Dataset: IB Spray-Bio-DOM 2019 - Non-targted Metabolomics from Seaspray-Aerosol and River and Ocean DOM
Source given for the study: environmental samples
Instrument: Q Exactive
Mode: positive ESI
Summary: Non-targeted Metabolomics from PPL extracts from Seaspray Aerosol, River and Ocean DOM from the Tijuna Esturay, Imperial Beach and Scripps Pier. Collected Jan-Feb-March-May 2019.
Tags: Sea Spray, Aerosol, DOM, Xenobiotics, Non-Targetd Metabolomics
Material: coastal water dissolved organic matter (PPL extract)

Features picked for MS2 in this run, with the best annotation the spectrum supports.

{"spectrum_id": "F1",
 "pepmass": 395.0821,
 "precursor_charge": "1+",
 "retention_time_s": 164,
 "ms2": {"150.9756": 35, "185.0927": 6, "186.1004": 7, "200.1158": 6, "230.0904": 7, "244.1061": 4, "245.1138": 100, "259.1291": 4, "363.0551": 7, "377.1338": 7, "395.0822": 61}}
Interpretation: No annotation.

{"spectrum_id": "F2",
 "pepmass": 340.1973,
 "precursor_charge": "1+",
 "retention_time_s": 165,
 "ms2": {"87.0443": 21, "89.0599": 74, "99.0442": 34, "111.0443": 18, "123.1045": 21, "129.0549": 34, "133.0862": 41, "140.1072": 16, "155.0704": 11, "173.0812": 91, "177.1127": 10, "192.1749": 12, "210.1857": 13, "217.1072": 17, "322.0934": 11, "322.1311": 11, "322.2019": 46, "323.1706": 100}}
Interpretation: Composition C14H30NO8+; not identified further. Estimated probability 0.99.
Annotated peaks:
87.0443 C4H7O2+
89.0599 C4H9O2+
99.0442 C5H7O2+
111.0443 C6H7O2+
129.0549 C6H9O3+
155.0704 C8H11O3+ (C6H19NO5 lost)
173.0812 C8H13O4+ (C6H17NO4 lost)
177.1127 C8H17O4+ (C6H13NO4 lost)
192.1749 C13H22N+ (CH8O8 lost)
210.1857 C13H24NO+ (CH6O7 lost)
323.1706 C14H27O8+ (NH3 lost)

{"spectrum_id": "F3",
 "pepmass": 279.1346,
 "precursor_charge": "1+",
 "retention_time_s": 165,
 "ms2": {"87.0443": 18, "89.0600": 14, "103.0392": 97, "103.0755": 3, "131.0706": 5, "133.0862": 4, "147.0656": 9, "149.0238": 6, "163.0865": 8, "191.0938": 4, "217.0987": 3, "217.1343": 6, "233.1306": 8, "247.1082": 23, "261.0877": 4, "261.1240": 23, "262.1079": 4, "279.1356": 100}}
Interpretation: Ion formula probably C14H19N2O4+. Estimated probability 0.86.
Annotated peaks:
87.0443 C4H7O2+ (C10H12N2O2 lost)
103.0392 C4H7O3+ (C10H12N2O lost)
131.0706 C6H11O3+ (C8H8N2O lost)
147.0656 C6H11O4+ (C8H8N2 lost)
149.0238 C8H5O3+ (C6H14N2O lost)
163.0865 C9H11N2O+ (C5H8O3 lost)
217.1343 C13H17N2O+ (CH2O3 lost)
247.1082 C13H15N2O3+ (CH4O lost)
261.1240 C14H17N2O3+ (H2O lost)
279.1356 C14H19N2O4+ precursor

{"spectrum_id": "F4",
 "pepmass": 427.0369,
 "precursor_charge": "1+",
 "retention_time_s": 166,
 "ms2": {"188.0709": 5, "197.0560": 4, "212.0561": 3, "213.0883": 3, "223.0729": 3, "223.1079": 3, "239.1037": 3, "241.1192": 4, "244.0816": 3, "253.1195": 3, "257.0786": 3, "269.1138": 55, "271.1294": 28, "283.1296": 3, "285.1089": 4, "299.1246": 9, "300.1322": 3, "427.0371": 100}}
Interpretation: Unassigned.

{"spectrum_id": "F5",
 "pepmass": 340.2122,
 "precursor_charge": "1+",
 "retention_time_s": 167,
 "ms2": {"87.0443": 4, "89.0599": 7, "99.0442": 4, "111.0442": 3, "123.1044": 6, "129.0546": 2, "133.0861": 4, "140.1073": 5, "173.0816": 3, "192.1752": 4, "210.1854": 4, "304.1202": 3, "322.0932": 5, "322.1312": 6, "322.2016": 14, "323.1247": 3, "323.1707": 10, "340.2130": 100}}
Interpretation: Composition C18H30NO5+; not identified further. Estimated probability 0.98.
Annotated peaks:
87.0443 C4H7O2+
99.0442 C5H7O2+
111.0442 C6H7O2+
129.0546 C6H9O3+
140.1073 C8H14NO+
173.0816 C8H13O4+ (C10H17NO lost)
192.1752 C13H22N+ (C5H8O5 lost)
210.1854 C13H24NO+ (C5H6O4 lost)
322.2016 C18H28NO4+ (H2O lost)
340.2130 C18H30NO5+ precursor

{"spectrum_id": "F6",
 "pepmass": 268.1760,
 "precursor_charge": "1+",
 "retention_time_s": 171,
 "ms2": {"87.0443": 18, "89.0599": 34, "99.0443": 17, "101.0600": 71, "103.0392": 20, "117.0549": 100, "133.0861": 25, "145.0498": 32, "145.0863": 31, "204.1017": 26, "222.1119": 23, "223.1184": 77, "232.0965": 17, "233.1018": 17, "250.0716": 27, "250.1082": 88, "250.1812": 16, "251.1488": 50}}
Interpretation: C11H26NO6+; most likely C11H22O6 as [M+NH4]+. No structure assigned. Estimated probability 0.94.
Annotated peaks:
87.0443 C4H7O2+ (C7H19NO4 lost)
89.0599 C4H9O2+ (C7H17NO4 lost)
99.0443 C5H7O2+ (C6H19NO4 lost)
101.0600 C5H9O2+ (C6H17NO4 lost)
103.0392 C4H7O3+ (C7H19NO3 lost)
117.0549 C5H9O3+ (C6H17NO3 lost)
145.0498 C6H9O4+ (C5H17NO2 lost)
145.0863 C7H13O3+ (C4H13NO3 lost)
223.1184 C9H19O6+ (C2H7N lost)
251.1488 C11H23O6+ (NH3 lost)

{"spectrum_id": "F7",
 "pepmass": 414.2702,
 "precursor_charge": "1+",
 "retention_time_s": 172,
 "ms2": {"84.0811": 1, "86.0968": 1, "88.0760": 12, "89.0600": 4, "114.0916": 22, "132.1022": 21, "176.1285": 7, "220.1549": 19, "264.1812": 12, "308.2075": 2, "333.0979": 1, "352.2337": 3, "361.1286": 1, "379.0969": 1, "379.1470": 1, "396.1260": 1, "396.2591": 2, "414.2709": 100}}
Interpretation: Composition C18H40NO9+; not identified further. Estimated probability 0.93.
Annotated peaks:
84.0811 C5H10N+
86.0968 C5H12N+
88.0760 C4H10NO+
89.0600 C4H9O2+
114.0916 C6H12NO+
132.1022 C6H14NO2+
176.1285 C8H18NO3+
220.1549 C10H22NO4+ (C8H18O5 lost)
264.1812 C12H26NO5+ (C6H14O4 lost)
308.2075 C14H30NO6+ (C4H10O3 lost)
352.2337 C16H34NO7+ (C2H6O2 lost)
396.2591 C18H38NO8+ (H2O lost)
414.2709 C18H40NO9+ precursor

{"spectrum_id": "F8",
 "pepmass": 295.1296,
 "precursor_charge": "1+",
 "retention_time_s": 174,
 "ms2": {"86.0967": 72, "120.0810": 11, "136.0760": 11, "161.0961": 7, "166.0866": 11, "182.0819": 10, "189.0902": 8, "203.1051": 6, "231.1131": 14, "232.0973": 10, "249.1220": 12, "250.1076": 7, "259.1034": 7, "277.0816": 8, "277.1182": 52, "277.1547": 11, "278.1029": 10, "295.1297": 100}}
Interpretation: Composition C14H19N2O5+; not identified further. Estimated probability 1.00.
Annotated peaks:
86.0967 C5H12N+
120.0810 C8H10N+ (C6H9NO5 lost)
136.0760 C8H10NO+ (C6H9NO4 lost)
161.0961 C11H13O+ (C3H6N2O4 lost)
166.0866 C9H12NO2+ (C5H7NO3 lost)
182.0819 C9H12NO3+ (C5H7NO2 lost)
231.1131 C13H15N2O2+ (CH2O2 + H2O lost)
232.0973 C13H14NO3+ (CH5NO2 lost)
250.1076 C13H16NO4+ (CH3NO lost)
277.1182 C14H17N2O4+ (H2O lost)
278.1029 C14H16NO5+ (NH3 lost)
295.1297 C14H19N2O5+ precursor
